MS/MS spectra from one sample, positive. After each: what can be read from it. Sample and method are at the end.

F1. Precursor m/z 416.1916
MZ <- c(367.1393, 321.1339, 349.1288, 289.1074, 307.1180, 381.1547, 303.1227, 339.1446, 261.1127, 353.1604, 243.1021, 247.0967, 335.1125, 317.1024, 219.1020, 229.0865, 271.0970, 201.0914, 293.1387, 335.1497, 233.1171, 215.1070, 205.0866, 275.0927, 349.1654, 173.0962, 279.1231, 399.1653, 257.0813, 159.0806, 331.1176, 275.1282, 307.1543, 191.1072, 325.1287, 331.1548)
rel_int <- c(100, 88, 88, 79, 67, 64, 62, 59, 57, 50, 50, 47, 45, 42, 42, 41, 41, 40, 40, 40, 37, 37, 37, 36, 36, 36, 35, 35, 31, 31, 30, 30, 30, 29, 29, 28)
ann <- c("C18H23O8+ (loss of CH7NO)", "C17H21O6+ (loss of C2H9NO3)", "C18H21O7+ (loss of CH9NO2)", "C16H17O5+", "C16H19O6+", "C19H25O8+ (loss of H2O + NH3)", "C17H19O5+", "C17H23O7+ (loss of C2H7NO2)", NA, "C18H25O7+ (loss of CH5NO2)", NA, NA, "C17H19O7+ (loss of C2H11NO2)", "C17H17O6+ (loss of C2H13NO3)", "C13H15O3+", NA, "C16H15O4+", "C13H13O2+", "C16H21O5+", "C18H23O6+ (loss of CH7NO3)", "C14H17O3+", "C14H15O2+", "C12H13O3+", NA, NA, "C12H13O+", "C15H19O5+", "C19H27O9+ (loss of NH3)", NA, "C11H11O+", "C18H19O6+ (loss of CH11NO3)", "C16H19O4+", "C17H23O5+", "C12H15O2+", "C16H21O7+ (loss of C3H9NO2)", NA)
ID: Ion C19H30NO9+, likely [M+NH4]+ of C19H26O9; structure open. Confidence 0.97. Elutes at 406 s.

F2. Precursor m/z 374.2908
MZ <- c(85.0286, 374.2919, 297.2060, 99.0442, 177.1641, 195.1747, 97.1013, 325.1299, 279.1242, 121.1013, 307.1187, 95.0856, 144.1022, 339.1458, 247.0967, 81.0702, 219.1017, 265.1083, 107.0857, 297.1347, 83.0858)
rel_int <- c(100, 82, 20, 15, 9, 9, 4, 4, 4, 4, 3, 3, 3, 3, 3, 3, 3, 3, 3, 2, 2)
ann <- c("C4H5O2+", "precursor", "C17H29O4+ (loss of C3H11NO)", "C5H7O2+", "C13H21+", "C13H23O+", "C7H13+", NA, NA, NA, NA, NA, NA, NA, NA, NA, NA, NA, NA, NA, NA)
ID: acylcarnitine; CAR 13:0;O; C20H39NO5; [M+H]+. The places of the oxygens and of any double bond are not determined. Elutes at 406 s.

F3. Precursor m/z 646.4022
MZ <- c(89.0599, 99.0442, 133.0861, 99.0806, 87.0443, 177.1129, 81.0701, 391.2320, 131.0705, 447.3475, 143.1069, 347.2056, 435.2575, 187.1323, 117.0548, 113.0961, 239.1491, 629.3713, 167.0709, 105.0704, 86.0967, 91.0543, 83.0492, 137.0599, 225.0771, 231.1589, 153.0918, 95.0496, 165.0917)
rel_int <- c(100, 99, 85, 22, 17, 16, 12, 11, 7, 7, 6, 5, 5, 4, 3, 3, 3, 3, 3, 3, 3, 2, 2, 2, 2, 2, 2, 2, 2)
ann <- c("C4H9O2+", "C5H7O2+", "C6H13O3+", "C6H11O+", "C4H7O2+", "C8H17O4+", "C6H9+", NA, "C6H11O3+", "C28H47O4+", "C8H15O2+", NA, NA, "C10H19O3+", NA, NA, NA, NA, NA, NA, NA, NA, NA, NA, NA, NA, NA, NA, NA)
ID: Ion C29H60NO14+, likely [M+NH4]+ of C29H56O14; structure open. Class: Carboxylic acids and derivatives. Confidence 0.97. Elutes at 407 s.
Possible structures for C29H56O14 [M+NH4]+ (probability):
  C#CCOCCOCCOCCOCCOCCOCCOCCOCCOCCOCCOCCOCCOCCO, p=0.21
  other, p=0.79

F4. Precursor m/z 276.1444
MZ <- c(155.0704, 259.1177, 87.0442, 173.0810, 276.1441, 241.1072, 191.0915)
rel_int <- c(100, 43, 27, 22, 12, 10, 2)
ann <- c("C8H11O3+", "C12H19O6+ (loss of NH3)", "C4H7O2+", "C8H13O4+", "precursor", "C12H17O5+ (loss of H2O + NH3)", NA)
ID: Composition C12H22NO6+; not identified further. Confidence 1.00. Elutes at 410 s.

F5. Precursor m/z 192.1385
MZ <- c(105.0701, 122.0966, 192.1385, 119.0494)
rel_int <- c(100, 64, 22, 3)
ann <- c("C8H9+ (loss of C4H9NO)", "C8H12N+ (loss of C4H6O)", "precursor", NA)
ID: Ion C12H18NO+, likely [M+H]+ of C12H17NO; structure open. Confidence 0.99. Elutes at 411 s.
Possible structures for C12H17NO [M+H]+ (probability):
  N-Phenethylisobutyramide, CC(C)C(=O)NCCc1ccccc1, p=0.17
  C4 0 N-Acyl 2-phenylethylamine, CCCC(=O)NCCc1ccccc1, p=0.07
  other, p=0.76

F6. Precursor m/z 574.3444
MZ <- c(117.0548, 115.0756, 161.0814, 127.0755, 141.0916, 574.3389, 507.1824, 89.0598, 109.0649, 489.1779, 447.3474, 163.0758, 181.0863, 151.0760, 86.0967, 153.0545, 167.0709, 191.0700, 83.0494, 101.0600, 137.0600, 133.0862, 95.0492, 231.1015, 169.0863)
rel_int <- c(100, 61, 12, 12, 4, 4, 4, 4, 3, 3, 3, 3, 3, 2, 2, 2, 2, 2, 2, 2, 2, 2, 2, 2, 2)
ann <- c("C5H9O3+", "C6H11O2+", "C7H13O4+", "C7H11O2+", "C8H13O2+", "precursor", NA, NA, NA, NA, NA, NA, NA, NA, NA, NA, NA, NA, NA, NA, NA, NA, NA, NA, NA)
ID: Ion C25H52NO13+, likely [M+NH4]+ of C25H48O13; structure open. Confidence 0.94. Elutes at 412 s.
Possible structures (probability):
  C=COCCOCCOCCOCCOCCOCCOCCOCCOCCOCCOCC(=O)OC as [M+NH4]+, p=0.42
  CCCC(=O)OCCOCCOCCOCCOCCOCCOCCOCCOCCOCC(=O)OC as [M+NH4]+, p=0.08
  C=COCCOCCOCCOCCOCCOCCOCCOCCOCCOCCOCCC(=O)O as [M+NH4]+, p=0.08
  COC(=O)COCCOCCOCCOCCOCCOCCOCCOCCOCC(=O)OC(C)(C)C as [M+NH4]+, p=0.04
  COC(=O)COCCOCCOCCOCCOCCOCCOCCOCCOCCOCCOCCN as [M+H]+, p=0.04
  other, p=0.34

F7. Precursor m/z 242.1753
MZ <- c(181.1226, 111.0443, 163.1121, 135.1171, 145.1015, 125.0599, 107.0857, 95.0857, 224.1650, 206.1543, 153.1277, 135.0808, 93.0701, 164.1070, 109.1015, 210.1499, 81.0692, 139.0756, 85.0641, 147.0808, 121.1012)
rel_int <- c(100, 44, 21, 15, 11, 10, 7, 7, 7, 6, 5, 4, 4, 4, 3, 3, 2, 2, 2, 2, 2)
ann <- c("C11H17O2+ (loss of C2H7NO)", "C6H7O2+", "C11H15O+ (loss of C2H9NO2)", "C10H15+", "C11H13+ (loss of C2H11NO3)", "C7H9O2+", "C8H11+", "C7H11+", "C13H22NO2+ (loss of H2O)", "C13H20NO+ (loss of 2 H2O)", "C10H17O+ (loss of C3H7NO2)", NA, "C7H9+", NA, NA, NA, NA, NA, NA, NA, NA)
ID: Composition C13H24NO3+; not identified further. Confidence 1.00. Elutes at 414 s.

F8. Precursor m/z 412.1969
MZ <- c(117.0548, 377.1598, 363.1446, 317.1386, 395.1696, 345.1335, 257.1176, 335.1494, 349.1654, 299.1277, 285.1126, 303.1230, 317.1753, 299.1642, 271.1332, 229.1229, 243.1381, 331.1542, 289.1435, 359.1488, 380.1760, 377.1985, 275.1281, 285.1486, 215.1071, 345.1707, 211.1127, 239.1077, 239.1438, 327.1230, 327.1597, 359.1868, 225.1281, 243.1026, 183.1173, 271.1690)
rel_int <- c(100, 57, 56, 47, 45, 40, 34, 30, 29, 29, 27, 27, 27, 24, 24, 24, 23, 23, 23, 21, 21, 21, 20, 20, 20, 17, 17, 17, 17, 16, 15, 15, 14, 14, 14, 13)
ann <- c("C5H9O3+", "C20H25O7+ (loss of H2O + NH3)", "C19H23O7+ (loss of CH7NO)", "C18H21O5+ (loss of C2H9NO3)", "C20H27O8+ (loss of NH3)", "C19H21O6+ (loss of CH9NO2)", NA, "C18H23O6+ (loss of C2H7NO2)", "C19H25O6+ (loss of CH5NO2)", "C18H19O4+", "C17H17O4+", "C17H19O5+", "C19H25O4+ (loss of CH5NO4)", "C19H23O3+", "C17H19O3+", "C15H17O2+", "C16H19O2+", "C19H23O5+ (loss of CH7NO3)", "C17H21O4+", "C20H23O6+ (loss of 2 H2O + NH3)", NA, NA, "C16H19O4+", "C18H21O3+", "C14H15O2+", NA, "C15H15O+", NA, "C17H19O+", "C19H19O5+ (loss of CH11NO3)", NA, NA, "C16H17O+", NA, "C14H15+", "C18H23O2+")
ID: Ion C20H30NO8+, likely [M+NH4]+ of C20H26O8; structure open. Confidence 0.96. Elutes at 417 s.

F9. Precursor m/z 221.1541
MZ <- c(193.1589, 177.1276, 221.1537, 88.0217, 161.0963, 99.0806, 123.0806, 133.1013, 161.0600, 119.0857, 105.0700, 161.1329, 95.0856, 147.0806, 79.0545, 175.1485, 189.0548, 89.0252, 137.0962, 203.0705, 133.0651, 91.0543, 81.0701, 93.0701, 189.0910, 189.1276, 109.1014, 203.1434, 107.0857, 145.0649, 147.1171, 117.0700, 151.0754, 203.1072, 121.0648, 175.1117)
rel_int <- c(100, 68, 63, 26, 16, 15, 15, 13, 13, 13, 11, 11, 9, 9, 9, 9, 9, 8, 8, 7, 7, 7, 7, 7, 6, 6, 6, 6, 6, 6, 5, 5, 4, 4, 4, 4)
ann <- c("C13H21O+ (loss of CO)", "C12H17O+ (loss of C2H4O)", "precursor", NA, "C11H13O+ (loss of C3H8O)", "C6H11O+", "C8H11O+ (loss of C6H10O)", "C10H13+ (loss of C4H8O2)", NA, "C9H11+", "C8H9+", "C12H17+ (loss of C2H4O2)", "C7H11+", "C10H11O+ (loss of C4H10O)", "C6H7+", "C13H19+ (loss of CH2O2)", NA, NA, "C9H13O+ (loss of C5H8O)", NA, "C9H9O+ (loss of C5H12O)", "C7H7+", "C6H9+", "C7H9+", NA, "C13H17O+ (loss of CH4O)", "C8H13+", "C14H19O+ (loss of H2O)", "C8H11+", NA, "C11H15+ (loss of C3H6O2)", "C9H9+", "C9H11O2+ (loss of C5H10)", NA, "C8H9O+", "C12H15O+ (loss of C2H6O)")
ID: Composition C14H21O2+; not identified further. Confidence 1.00. Elutes at 418 s.

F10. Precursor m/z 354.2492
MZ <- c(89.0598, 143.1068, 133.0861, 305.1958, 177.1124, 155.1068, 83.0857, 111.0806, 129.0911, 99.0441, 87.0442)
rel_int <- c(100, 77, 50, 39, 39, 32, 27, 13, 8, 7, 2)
ann <- c("C4H9O2+", "C8H15O2+", "C6H13O3+", "C15H29O6+ (loss of CH7NO)", "C8H17O4+", "C9H15O2+", "C6H11+", "C7H11O+", "C7H13O2+", "C5H7O2+", NA)
ID: Ion C16H36NO7+, likely [M+NH4]+ of C16H32O7; structure open. Confidence 1.00. Elutes at 421 s.

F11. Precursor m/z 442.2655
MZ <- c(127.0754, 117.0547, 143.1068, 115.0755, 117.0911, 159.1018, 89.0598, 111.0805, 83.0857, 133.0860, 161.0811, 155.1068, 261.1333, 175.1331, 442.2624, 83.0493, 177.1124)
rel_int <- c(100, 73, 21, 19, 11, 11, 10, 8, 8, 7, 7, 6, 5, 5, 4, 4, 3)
ann <- c("C7H11O2+", "C5H9O3+", "C8H15O2+", "C6H11O2+", "C6H13O2+", "C8H15O3+", "C4H9O2+", "C7H11O+", "C6H11+", "C6H13O3+", "C7H13O4+", "C9H15O2+", NA, "C9H19O3+", "precursor", NA, NA)
ID: Ion C19H40NO10+, likely [M+NH4]+ of C19H36O10; structure open. Confidence 0.98. Elutes at 422 s.

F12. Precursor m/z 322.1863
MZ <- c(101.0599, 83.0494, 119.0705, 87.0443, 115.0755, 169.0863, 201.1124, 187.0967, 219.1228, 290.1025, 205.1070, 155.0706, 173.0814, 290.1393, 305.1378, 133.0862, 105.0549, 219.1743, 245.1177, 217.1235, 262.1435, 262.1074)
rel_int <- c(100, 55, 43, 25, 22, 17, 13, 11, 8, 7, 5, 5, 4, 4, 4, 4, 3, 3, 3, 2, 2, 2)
ann <- c("C5H9O2+", "C5H7O+", "C5H11O3+", "C4H7O2+", "C6H11O2+", "C9H13O3+", "C10H17O4+", "C9H15O4+", "C10H19O5+", NA, "C9H17O5+", "C8H11O3+", NA, NA, NA, NA, NA, NA, NA, NA, NA, NA)
ID: Ion C14H28NO7+, likely [M+NH4]+ of C14H24O7; structure open. Confidence 0.96. Elutes at 425 s.

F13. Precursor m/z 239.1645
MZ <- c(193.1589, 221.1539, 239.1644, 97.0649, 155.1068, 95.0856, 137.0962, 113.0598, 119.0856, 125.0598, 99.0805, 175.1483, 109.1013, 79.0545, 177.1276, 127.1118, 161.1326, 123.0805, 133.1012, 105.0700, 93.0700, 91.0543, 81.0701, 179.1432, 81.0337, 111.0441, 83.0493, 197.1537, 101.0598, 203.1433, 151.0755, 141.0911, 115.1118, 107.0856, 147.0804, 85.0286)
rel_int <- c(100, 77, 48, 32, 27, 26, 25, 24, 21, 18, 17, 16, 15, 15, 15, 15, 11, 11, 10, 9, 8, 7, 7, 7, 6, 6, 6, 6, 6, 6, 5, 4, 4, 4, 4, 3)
ann <- c("C13H21O+ (loss of CH2O2)", "C14H21O2+ (loss of H2O)", "precursor", "C6H9O+", "C9H15O2+ (loss of C5H8O)", "C7H11+", "C9H13O+", "C6H9O2+", "C9H11+", "C7H9O2+", "C6H11O+", "C13H19+ (loss of CH2O2 + H2O)", "C8H13+", "C6H7+", "C12H17O+ (loss of C2H6O2)", "C8H15O+", "C12H17+ (loss of C2H6O3)", "C8H11O+", "C10H13+", "C8H9+", "C7H9+", "C7H7+", "C6H9+", "C12H19O+ (loss of C2H4O2)", "C5H5O+", "C6H7O2+", "C5H7O+", "C12H21O2+ (loss of C2H2O)", "C5H9O2+", "C14H19O+ (loss of 2 H2O)", "C9H11O2+ (loss of C5H12O)", "C8H13O2+ (loss of C6H10O)", "C7H15O+", "C8H11+", NA, NA)
ID: Composition C14H23O3+; not identified further. Confidence 1.00. Elutes at 428 s.

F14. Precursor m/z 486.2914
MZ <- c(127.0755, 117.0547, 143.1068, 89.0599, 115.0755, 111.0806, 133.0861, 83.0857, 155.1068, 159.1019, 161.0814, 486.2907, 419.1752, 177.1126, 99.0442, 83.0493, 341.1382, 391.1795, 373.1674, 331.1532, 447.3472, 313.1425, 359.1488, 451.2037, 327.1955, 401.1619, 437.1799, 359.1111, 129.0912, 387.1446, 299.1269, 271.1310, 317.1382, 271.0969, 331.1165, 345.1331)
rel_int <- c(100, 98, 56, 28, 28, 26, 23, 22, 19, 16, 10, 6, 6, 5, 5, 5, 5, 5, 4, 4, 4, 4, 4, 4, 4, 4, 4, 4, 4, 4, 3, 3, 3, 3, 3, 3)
ann <- c("C7H11O2+", "C5H9O3+", "C8H15O2+", "C4H9O2+", "C6H11O2+", "C7H11O+", "C6H13O3+", "C6H11+", "C9H15O2+", "C8H15O3+", "C7H13O4+", "precursor", NA, "C8H17O4+", "C5H7O2+", "C5H7O+", NA, NA, NA, NA, NA, NA, NA, NA, NA, NA, NA, NA, NA, NA, NA, NA, NA, NA, NA, NA)
ID: Ion C21H44NO11+, likely [M+NH4]+ of C21H40O11; structure open. Confidence 0.98. Elutes at 429 s.

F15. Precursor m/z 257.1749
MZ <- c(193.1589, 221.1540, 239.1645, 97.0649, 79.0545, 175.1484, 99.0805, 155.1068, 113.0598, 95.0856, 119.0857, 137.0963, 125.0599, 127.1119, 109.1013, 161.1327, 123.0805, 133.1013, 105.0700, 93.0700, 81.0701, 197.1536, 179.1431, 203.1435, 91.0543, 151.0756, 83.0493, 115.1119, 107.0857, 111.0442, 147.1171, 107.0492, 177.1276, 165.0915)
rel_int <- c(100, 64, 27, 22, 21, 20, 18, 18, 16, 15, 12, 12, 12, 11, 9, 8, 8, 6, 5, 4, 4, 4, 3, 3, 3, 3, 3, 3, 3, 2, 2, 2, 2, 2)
ann <- c("C13H21O+ (loss of CH2O2 + H2O)", "C14H21O2+ (loss of 2 H2O)", "C14H23O3+ (loss of H2O)", "C6H9O+", "C6H7+", "C13H19+ (loss of CH6O4)", "C6H11O+", "C9H15O2+", "C6H9O2+", "C7H11+", "C9H11+", "C9H13O+", "C7H9O2+", "C8H15O+", "C8H13+", "C12H17+ (loss of C2H8O4)", "C8H11O+", "C10H13+", "C8H9+", "C7H9+", "C6H9+", NA, NA, NA, NA, NA, NA, NA, NA, NA, NA, NA, NA, NA)
ID: Composition C14H25O4+; not identified further. Confidence 1.00. Elutes at 430 s.

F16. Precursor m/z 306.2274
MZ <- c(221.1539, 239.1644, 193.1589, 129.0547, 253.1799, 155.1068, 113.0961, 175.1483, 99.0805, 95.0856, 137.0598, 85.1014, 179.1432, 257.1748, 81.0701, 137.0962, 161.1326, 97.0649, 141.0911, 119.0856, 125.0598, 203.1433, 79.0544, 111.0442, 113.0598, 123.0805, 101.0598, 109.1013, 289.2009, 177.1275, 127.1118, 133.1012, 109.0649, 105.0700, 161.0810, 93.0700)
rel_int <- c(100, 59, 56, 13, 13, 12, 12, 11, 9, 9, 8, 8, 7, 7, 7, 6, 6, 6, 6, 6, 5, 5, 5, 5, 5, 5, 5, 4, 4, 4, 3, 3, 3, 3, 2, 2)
ann <- c("C14H21O2+ (loss of CH11NO3)", "C14H23O3+ (loss of CH9NO2)", "C13H21O+", "C6H9O3+", "C15H25O3+ (loss of 2 H2O + NH3)", "C9H15O2+", "C7H13O+", "C13H19+", "C6H11O+", "C7H11+", "C8H9O2+", "C6H13+", "C12H19O+", "C14H25O4+ (loss of CH7NO)", "C6H9+", "C9H13O+", "C12H17+", "C6H9O+", "C8H13O2+", "C9H11+", "C7H9O2+", "C14H19O+", "C6H7+", "C6H7O2+", "C6H9O2+", "C8H11O+", "C5H9O2+", "C8H13+", NA, NA, NA, NA, NA, NA, NA, NA)
ID: Ion C15H32NO5+, likely [M+NH4]+ of C15H28O5; structure open. Confidence 0.96. Elutes at 430 s.

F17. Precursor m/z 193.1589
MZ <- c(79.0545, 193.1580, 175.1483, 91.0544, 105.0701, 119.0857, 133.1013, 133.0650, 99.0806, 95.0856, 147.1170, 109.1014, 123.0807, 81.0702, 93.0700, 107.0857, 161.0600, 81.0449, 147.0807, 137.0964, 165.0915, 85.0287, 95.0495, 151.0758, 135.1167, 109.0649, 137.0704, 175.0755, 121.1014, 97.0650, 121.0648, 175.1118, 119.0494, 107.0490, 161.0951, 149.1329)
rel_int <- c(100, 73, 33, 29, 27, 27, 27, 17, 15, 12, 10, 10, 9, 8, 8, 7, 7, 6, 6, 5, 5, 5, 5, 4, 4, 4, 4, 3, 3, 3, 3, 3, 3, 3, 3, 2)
ann <- c("C6H7+", "precursor", "C13H19+ (loss of H2O)", "C7H7+", "C8H9+ (loss of C5H12O)", "C9H11+ (loss of C4H10O)", "C10H13+ (loss of C3H8O)", NA, "C6H11O+ (loss of C7H10)", "C7H11+ (loss of C6H10O)", "C11H15+ (loss of C2H6O)", "C8H13+ (loss of C5H8O)", "C8H11O+ (loss of C5H10)", "C6H9+", "C7H9+", "C8H11+ (loss of C5H10O)", NA, NA, NA, "C9H13O+ (loss of C4H8)", NA, NA, "C6H7O+ (loss of C7H14)", NA, NA, NA, NA, NA, NA, NA, NA, NA, NA, NA, NA, NA)
ID: Composition C13H21O+; not identified further. Confidence 1.00. Elutes at 430 s.

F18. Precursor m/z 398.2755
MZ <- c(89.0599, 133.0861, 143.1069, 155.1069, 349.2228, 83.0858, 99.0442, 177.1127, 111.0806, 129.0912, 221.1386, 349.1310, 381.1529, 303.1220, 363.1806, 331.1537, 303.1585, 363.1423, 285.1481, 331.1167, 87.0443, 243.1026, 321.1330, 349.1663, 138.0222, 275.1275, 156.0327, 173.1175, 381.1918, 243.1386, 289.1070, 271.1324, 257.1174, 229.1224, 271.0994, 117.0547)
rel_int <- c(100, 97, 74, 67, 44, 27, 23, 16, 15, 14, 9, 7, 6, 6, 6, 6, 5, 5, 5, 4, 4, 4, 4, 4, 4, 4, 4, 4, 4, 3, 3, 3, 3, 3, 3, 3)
ann <- c("C4H9O2+", "C6H13O3+", "C8H15O2+", "C9H15O2+", "C17H33O7+ (loss of CH7NO)", "C6H11+", "C5H7O2+", "C8H17O4+", "C7H11O+", "C7H13O2+", "C10H21O5+", NA, NA, NA, NA, NA, NA, NA, NA, NA, "C4H7O2+", NA, NA, NA, NA, NA, NA, NA, NA, NA, NA, NA, NA, NA, NA, NA)
ID: Ion C18H40NO8+, likely [M+NH4]+ of C18H36O8; structure open. Confidence 0.99. Elutes at 431 s.

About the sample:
Source given for the study: environmental samples
Acquired on: Q Exactive
Material: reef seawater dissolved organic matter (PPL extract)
Extract: solid-phase extraction (PPL)
Setting: coral reef, Moorea
Project: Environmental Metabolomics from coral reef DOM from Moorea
